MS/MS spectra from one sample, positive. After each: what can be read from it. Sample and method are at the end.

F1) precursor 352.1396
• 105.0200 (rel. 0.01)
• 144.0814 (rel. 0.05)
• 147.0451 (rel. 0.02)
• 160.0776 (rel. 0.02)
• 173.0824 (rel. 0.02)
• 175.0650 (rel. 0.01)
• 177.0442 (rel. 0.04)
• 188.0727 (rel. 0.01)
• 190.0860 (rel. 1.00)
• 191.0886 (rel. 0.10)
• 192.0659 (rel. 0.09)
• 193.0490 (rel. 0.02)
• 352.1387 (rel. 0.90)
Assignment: Ion C17H22NO7+, likely [M+H]+ of C17H21NO7; structure open. Likely class: Quinolines and derivatives. (p = 0.96). Eluted at 1.3 min.
Candidates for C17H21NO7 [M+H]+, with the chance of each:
- Cn1c(=O)cc(COC2OC(CO)C(O)C(O)C2O)c2ccccc21 (in silico) 0.09
- Cn1c(COC2OC(CO)C(O)C(O)C2O)cc(=O)c2ccccc21 (in silico) 0.08
- other 0.83
Peak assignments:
- 144.0814: C10H10N+
- 190.0860: C11H12NO2+
- 192.0659: C10H10NO3+
- 352.1387: C17H22NO7+ precursor

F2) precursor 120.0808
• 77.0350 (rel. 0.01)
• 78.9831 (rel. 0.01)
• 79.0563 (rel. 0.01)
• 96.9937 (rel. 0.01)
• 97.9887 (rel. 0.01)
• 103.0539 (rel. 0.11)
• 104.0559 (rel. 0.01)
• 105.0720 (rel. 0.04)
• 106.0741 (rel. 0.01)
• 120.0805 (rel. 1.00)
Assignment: Ion formula C8H10N+; adduct and structure open. (p = 1.00). Eluted at 0.8 min.
Peak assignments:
- 103.0539: C8H7+ (loss of NH3)
- 120.0805: C8H10N+ precursor

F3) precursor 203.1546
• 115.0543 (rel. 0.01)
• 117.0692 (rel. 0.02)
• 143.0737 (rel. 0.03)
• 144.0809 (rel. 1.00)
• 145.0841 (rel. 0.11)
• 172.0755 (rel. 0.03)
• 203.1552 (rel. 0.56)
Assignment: Ion formula C13H19N2+; adduct and structure open. Likely class: Indoles and derivatives. (p = 1.00). Eluted at 1.4 min.
Candidates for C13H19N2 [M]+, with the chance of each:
- N,N,N-trimethyltryptamine, C[N+](C)(C)CCc1c[nH]c2ccccc12 0.30
- other 0.70
Peak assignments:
- 144.0809: C10H10N+ (loss of C3H9N)
- 203.1552: C13H19N2+ precursor

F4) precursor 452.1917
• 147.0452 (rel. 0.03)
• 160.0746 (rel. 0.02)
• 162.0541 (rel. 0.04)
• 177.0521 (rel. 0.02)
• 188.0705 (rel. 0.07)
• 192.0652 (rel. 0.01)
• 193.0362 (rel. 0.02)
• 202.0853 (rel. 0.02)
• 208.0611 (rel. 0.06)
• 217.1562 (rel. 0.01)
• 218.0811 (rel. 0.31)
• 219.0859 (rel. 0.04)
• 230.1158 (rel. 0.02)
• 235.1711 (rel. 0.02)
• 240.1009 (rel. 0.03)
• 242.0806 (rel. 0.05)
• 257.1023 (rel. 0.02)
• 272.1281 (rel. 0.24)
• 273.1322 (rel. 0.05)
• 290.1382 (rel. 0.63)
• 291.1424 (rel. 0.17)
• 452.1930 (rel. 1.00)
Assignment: Ion C22H30NO9+, likely [M+H]+ of C22H29NO9; structure open. Likely class: Quinolines and derivatives. (p = 0.96). Eluted at 1.5 min.
Peak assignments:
- 147.0452: C9H7O2+
- 188.0705: C11H10NO2+
- 208.0611: C10H10NO4+
- 218.0811: C12H12NO3+
- 242.0806: C14H12NO3+
- 272.1281: C16H18NO3+
- 290.1382: C16H20NO4+
- 452.1930: C22H30NO9+ precursor

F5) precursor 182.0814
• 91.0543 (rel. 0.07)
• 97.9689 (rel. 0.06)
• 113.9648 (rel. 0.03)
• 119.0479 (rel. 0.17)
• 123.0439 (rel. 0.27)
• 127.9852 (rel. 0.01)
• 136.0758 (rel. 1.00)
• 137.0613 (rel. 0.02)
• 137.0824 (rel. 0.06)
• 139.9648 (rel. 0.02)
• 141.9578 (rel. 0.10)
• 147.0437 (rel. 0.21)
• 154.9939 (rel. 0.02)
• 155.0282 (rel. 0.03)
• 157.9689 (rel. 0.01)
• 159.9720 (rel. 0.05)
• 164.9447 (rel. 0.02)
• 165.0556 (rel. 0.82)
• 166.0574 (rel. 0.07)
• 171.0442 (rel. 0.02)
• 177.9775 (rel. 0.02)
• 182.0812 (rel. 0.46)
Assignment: [M+H]+, C9H11NO3, NC(Cc1ccc(O)cc1)C(=O)O, Tyrosine [level 2]. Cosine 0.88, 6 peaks. Eluted at 0.4 min.
Peak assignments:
- 91.0543: C7H7+ (loss of C2H5NO3)
- 123.0439: C7H7O2+ (loss of C2H5NO)
- 136.0758: C8H10NO+ (loss of CH2O2)
- 147.0437: C9H7O2+ (loss of H2O + NH3)
- 165.0556: C9H9O3+ (loss of NH3)
- 182.0812: C9H12NO3+ precursor

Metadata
Organism or sample type: Citrus sinensis
Instrument: maXis 4G
Study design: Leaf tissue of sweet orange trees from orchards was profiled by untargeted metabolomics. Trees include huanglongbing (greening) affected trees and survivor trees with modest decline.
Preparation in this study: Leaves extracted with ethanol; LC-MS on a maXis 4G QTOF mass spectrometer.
Method: maXis 4G LC-MS
Extract: ethanol
Material: leaf
Data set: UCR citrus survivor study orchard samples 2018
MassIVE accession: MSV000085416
